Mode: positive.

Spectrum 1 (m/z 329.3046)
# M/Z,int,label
311.2935,17,C20H39O2+ loss of H2O
258.2505,22,
257.2473,100,C16H33O2+ loss of C4H8O
109.1012,8,C8H13+
103.0753,12,C5H11O2+
95.0855,16,C7H11+
89.0597,12,
85.1012,17,C6H13+
83.0856,11,C6H11+
81.0700,11,C6H9+
Assignment: C20H41O3+; most likely C20H40O3 as [M+H]+. No structure assigned. Class: Fatty Acyls. RT = 8.2 min.
Candidates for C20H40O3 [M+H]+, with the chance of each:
  2-hydroxybutyl hexadecanoate, CCCCCCCCCCCCCCCC(=O)OCC(O)CC: 8%
  3-hydroxybutyl hexadecanoate, CCCCCCCCCCCCCCCC(=O)OCCC(C)O: 4%
  other: 88%

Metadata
Organisms in the study include: Homo sapiens, Propionibacterium acnes
Mass spectrometer: Q Exactive
Preparation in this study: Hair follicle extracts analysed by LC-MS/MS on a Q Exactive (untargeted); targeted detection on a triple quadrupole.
Title: hair follicles propimycin detection
MassIVE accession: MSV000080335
